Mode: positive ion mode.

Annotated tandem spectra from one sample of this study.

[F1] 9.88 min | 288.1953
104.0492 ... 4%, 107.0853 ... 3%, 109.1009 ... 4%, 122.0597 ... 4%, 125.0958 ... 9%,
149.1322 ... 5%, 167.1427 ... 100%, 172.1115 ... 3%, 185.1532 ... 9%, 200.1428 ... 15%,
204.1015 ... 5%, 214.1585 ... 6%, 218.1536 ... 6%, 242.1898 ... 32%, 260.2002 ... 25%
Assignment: Composition C18H26NO2+; not identified further. Estimated probability 0.99.
Peak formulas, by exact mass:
260.2002 C17H26NO+ (loss of CO)
242.1898 C17H24N+ (loss of CH2O2)
218.1536 C14H20NO+ (loss of C4H6O)
214.1585 C15H20N+ (loss of C3H6O2)
204.1015 C12H14NO2+ (loss of C6H12)
200.1428 C14H18N+ (loss of C4H8O2)
185.1532 C11H21O2+
167.1427 C11H19O+
149.1322 C11H17+
125.0958 C8H13O+
122.0597 C7H8NO+
104.0492 C7H6N+

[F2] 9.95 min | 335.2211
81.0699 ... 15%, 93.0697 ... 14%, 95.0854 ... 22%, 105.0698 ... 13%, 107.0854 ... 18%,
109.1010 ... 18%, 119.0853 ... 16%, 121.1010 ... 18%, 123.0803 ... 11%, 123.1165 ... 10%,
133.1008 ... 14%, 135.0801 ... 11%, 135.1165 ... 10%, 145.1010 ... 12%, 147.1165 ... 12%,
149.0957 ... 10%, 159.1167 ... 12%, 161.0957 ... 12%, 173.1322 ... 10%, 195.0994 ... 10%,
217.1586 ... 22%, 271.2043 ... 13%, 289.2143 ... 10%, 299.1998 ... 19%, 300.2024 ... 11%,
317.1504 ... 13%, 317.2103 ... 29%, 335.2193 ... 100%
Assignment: Composition C20H31O4+; not identified further. Estimated probability 1.00.
Peak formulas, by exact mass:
335.2193 precursor
317.2103 C20H29O3+ (loss of H2O)
299.1998 C20H27O2+ (loss of 2 H2O)
271.2043 C19H27O+ (loss of CH2O2 + H2O)
217.1586 C15H21O+
173.1322 C13H17+
161.0957 C11H13O+
149.0957 C10H13O+
147.1165 C11H15+
135.1165 C10H15+
135.0801 C9H11O+
123.1165 C9H15+
123.0803 C8H11O+
119.0853 C9H11+
109.1010 C8H13+
107.0854 C8H11+
105.0698 C8H9+
95.0854 C7H11+
93.0697 C7H9+
81.0699 C6H9+

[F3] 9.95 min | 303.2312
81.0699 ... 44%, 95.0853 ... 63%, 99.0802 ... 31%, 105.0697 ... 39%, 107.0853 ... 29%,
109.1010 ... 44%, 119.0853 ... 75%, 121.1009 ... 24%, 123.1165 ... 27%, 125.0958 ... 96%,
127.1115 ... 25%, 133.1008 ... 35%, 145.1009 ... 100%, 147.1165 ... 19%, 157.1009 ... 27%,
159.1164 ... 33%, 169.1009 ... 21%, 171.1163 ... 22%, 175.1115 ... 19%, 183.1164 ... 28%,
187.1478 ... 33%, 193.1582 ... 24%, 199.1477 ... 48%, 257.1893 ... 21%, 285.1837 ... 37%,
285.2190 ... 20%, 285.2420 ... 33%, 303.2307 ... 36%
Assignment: Composition C20H31O2+; not identified further. Estimated probability 1.00.
Peak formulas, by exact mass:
303.2307 precursor
257.1893 C18H25O+ (loss of C2H6O)
199.1477 C15H19+
193.1582 C13H21O+
187.1478 C14H19+
175.1115 C12H15O+
171.1163 C13H15+
157.1009 C12H13+
147.1165 C11H15+
127.1115 C8H15O+
125.0958 C8H13O+
123.1165 C9H15+
119.0853 C9H11+
109.1010 C8H13+
107.0853 C8H11+
105.0697 C8H9+
99.0802 C6H11O+
95.0853 C7H11+
81.0699 C6H9+

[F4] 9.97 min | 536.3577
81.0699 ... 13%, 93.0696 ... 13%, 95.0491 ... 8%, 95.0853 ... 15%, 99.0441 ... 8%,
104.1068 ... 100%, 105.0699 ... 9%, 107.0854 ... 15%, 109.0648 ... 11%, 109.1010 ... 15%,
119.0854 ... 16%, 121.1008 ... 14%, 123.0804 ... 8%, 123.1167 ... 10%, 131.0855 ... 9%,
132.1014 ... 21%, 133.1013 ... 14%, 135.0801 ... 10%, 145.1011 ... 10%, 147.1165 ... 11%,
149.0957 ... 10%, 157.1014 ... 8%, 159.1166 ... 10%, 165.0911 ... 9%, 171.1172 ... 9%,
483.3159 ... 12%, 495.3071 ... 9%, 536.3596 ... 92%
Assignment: Composition C30H50NO7+; not identified further. Estimated probability 0.99.
Peak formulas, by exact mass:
536.3596 precursor
171.1172 C13H15+
165.0911 C10H13O2+
157.1014 C12H13+
149.0957 C10H13O+
147.1165 C11H15+
135.0801 C9H11O+
132.1014 C6H14NO2+
131.0855 C10H11+
123.1167 C9H15+
123.0804 C8H11O+
119.0854 C9H11+
109.1010 C8H13+
109.0648 C7H9O+
107.0854 C8H11+
105.0699 C8H9+
104.1068 C5H14NO+
99.0441 C5H7O2+
95.0853 C7H11+
95.0491 C6H7O+
93.0696 C7H9+
81.0699 C6H9+

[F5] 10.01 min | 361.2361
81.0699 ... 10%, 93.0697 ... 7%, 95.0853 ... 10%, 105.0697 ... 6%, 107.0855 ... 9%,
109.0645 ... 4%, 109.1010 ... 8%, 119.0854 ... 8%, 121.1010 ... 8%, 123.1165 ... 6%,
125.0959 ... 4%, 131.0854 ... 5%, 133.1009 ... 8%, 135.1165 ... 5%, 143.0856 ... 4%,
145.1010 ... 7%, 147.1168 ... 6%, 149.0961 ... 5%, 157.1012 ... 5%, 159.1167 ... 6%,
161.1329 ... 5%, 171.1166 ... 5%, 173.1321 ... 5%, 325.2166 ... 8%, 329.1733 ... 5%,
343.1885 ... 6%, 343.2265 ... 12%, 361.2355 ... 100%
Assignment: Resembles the [M+H-2H2O]+ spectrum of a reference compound (CC1CCC2(CO)C(C(=O)O)=CCCC2C1(C)CCC(CO)CCO, m/z 319.2268); the precursor differs by +C2H2O. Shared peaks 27, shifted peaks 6. That gives C22H33O4+. Treat the relationship as a lead only.
Peak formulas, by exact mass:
361.2355 precursor
343.2265 C22H31O3+ (loss of H2O)
325.2166 C22H29O2+ (loss of 2 H2O)
173.1321 C13H17+
171.1166 C13H15+
161.1329 C12H17+
157.1012 C12H13+
149.0961 C10H13O+
147.1168 C11H15+
143.0856 C11H11+
135.1165 C10H15+
131.0854 C10H11+
123.1165 C9H15+
119.0854 C9H11+
109.1010 C8H13+
109.0645 C7H9O+
107.0855 C8H11+
105.0697 C8H9+
95.0853 C7H11+
93.0697 C7H9+
81.0699 C6H9+

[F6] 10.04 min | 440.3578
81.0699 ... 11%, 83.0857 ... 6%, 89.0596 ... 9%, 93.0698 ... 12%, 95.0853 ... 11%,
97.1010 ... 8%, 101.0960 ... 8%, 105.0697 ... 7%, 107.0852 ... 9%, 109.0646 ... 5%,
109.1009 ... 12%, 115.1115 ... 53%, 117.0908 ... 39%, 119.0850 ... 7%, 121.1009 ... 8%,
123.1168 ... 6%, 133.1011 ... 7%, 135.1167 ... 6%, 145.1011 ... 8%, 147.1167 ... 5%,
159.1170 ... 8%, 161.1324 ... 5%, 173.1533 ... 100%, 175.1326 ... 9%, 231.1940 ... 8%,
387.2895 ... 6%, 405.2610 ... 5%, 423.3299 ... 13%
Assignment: C22H50NO7+; most likely C22H46O7 as [M+NH4]+. No structure assigned. Estimated probability 0.97.
Possible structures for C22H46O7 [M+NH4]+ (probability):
CCCCOCC(C)OCC(C)OCC(C)OCC(C)OCC(C)OCC(C)O (24%)
CCCCOC(C)COC(C)COC(C)COC(C)COC(C)COC(C)CO (7%)
other (69%)
Peak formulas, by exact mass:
423.3299 C22H47O7+ (loss of NH3)
231.1940 C13H27O3+
175.1326 C9H19O3+
173.1533 C10H21O2+
161.1324 C12H17+
147.1167 C11H15+
135.1167 C10H15+
123.1168 C9H15+
119.0850 C9H11+
117.0908 C6H13O2+
115.1115 C7H15O+
109.1009 C8H13+
109.0646 C7H9O+
107.0852 C8H11+
105.0697 C8H9+
101.0960 C6H13O+
97.1010 C7H13+
95.0853 C7H11+
93.0698 C7H9+
89.0596 C4H9O2+
83.0857 C6H11+
81.0699 C6H9+

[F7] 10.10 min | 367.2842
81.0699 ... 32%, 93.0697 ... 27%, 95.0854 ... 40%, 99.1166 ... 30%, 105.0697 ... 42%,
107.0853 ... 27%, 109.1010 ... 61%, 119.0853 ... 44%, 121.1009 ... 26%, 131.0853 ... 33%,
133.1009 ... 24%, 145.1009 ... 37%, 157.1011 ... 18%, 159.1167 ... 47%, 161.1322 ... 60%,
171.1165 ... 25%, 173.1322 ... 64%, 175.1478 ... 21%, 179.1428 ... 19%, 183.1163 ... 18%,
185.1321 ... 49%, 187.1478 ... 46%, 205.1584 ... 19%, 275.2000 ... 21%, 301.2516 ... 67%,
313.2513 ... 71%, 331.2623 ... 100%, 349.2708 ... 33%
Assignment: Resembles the [M+H]+ spectrum of Prostaglandin D1 Alcohol (CCCCCC(O)C=CC1C(=O)CC(O)C1CCCCCCCO, m/z 341.2686); the precursor differs by +C2H2. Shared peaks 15, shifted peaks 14. Formula C22H38O4, [M+H]+. The link is tentative.
Peak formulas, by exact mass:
331.2623 C22H35O2+ (loss of 2 H2O)
313.2513 C22H33O+ (loss of 3 H2O)
187.1478 C14H19+
185.1321 C14H17+
183.1163 C14H15+
175.1478 C13H19+
173.1322 C13H17+
171.1165 C13H15+
161.1322 C12H17+
157.1011 C12H13+
131.0853 C10H11+
119.0853 C9H11+
109.1010 C8H13+
107.0853 C8H11+
105.0697 C8H9+
95.0854 C7H11+
93.0697 C7H9+
81.0699 C6H9+

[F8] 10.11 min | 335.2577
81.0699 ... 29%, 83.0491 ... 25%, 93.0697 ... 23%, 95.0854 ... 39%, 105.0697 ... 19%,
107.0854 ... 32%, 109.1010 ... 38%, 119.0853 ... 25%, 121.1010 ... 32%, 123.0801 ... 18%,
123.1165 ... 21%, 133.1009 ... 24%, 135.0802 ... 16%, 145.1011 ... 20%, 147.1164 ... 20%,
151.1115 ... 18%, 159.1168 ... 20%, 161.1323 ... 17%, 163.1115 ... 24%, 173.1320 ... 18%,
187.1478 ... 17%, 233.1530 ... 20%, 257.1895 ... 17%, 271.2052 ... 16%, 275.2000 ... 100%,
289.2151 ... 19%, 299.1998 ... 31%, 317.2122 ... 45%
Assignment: Composition C21H35O3+; not identified further. May be an in-source fragment. Estimated probability 1.00.
Peak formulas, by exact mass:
289.2151 C19H29O2+ (loss of C2H6O)
275.2000 C18H27O2+ (loss of C3H8O)
271.2052 C19H27O+ (loss of C2H8O2)
257.1895 C18H25O+ (loss of C3H10O2)
233.1530 C15H21O2+
187.1478 C14H19+
173.1320 C13H17+
163.1115 C11H15O+
161.1323 C12H17+
151.1115 C10H15O+
147.1164 C11H15+
135.0802 C9H11O+
123.1165 C9H15+
123.0801 C8H11O+
119.0853 C9H11+
109.1010 C8H13+
107.0854 C8H11+
105.0697 C8H9+
95.0854 C7H11+
93.0697 C7H9+
83.0491 C5H7O+
81.0699 C6H9+

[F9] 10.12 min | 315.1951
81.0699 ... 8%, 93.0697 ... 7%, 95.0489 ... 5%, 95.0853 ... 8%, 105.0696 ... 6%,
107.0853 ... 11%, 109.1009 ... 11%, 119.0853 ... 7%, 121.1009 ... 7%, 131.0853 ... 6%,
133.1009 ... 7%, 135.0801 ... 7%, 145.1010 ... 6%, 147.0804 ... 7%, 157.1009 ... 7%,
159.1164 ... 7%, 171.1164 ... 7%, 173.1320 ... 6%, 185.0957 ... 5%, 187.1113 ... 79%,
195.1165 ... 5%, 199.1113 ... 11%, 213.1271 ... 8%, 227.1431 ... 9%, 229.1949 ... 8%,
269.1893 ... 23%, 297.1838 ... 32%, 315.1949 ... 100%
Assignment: Composition C20H27O3+; not identified further. Estimated probability 1.00.
Peak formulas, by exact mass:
315.1949 precursor
297.1838 C20H25O2+ (loss of H2O)
269.1893 C19H25O+ (loss of CH2O2)
229.1949 C17H25+ (loss of C3H2O3)
227.1431 C16H19O+ (loss of C4H8O2)
213.1271 C15H17O+
199.1113 C14H15O+
195.1165 C15H15+
187.1113 C13H15O+
185.0957 C13H13O+
173.1320 C13H17+
171.1164 C13H15+
157.1009 C12H13+
147.0804 C10H11O+
135.0801 C9H11O+
131.0853 C10H11+
119.0853 C9H11+
109.1009 C8H13+
107.0853 C8H11+
105.0696 C8H9+
95.0853 C7H11+
95.0489 C6H7O+
93.0697 C7H9+
81.0699 C6H9+

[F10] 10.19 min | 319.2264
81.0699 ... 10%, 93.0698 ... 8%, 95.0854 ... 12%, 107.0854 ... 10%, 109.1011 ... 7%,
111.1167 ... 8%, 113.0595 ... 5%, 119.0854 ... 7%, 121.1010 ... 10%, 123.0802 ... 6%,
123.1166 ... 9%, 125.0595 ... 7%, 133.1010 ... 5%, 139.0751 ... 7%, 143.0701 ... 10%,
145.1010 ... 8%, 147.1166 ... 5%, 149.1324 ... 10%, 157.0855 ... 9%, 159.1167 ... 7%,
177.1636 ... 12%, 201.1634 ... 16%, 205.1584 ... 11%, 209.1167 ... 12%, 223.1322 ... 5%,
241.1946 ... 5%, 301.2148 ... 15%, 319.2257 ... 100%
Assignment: Composition C20H31O3+; not identified further. Estimated probability 1.00.
Peak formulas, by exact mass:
319.2257 precursor
301.2148 C20H29O2+ (loss of H2O)
241.1946 C18H25+ (loss of C2H6O3)
223.1322 C13H19O3+ (loss of C7H12)
209.1167 C12H17O3+
205.1584 C14H21O+
201.1634 C15H21+
177.1636 C13H21+
157.0855 C8H13O3+
149.1324 C11H17+
147.1166 C11H15+
143.0701 C7H11O3+
139.0751 C8H11O2+
125.0595 C7H9O2+
123.1166 C9H15+
123.0802 C8H11O+
119.0854 C9H11+
113.0595 C6H9O2+
111.1167 C8H15+
109.1011 C8H13+
107.0854 C8H11+
95.0854 C7H11+
93.0698 C7H9+
81.0699 C6H9+

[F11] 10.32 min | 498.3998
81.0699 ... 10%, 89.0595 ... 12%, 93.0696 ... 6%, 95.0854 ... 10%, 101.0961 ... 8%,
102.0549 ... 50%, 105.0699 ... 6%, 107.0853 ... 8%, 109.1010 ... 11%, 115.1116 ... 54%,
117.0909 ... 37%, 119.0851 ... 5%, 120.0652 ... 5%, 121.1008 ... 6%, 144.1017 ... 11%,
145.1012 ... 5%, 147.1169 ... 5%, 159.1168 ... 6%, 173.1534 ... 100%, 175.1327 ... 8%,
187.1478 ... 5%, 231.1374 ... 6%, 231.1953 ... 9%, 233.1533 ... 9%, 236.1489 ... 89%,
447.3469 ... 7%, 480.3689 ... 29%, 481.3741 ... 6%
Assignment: Composition C25H56NO8+; not identified further. Estimated probability 0.96.
Peak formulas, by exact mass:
236.1489 C10H22NO5+
233.1533 C15H21O2+
231.1953 C13H27O3+
231.1374 C15H19O2+
187.1478 C14H19+
175.1327 C9H19O3+
173.1534 C10H21O2+
147.1169 C11H15+
119.0851 C9H11+
117.0909 C6H13O2+
115.1116 C7H15O+
109.1010 C8H13+
107.0853 C8H11+
105.0699 C8H9+
101.0961 C6H13O+
95.0854 C7H11+
93.0696 C7H9+
89.0595 C4H9O2+
81.0699 C6H9+

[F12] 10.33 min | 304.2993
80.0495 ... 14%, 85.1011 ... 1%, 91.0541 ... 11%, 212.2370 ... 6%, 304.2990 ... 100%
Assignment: Composition C21H38N+; not identified further. Estimated probability 1.00.
Peak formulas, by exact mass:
304.2990 precursor
212.2370 C14H30N+ (loss of C7H8)
91.0541 C7H7+
85.1011 C6H13+
80.0495 C5H6N+
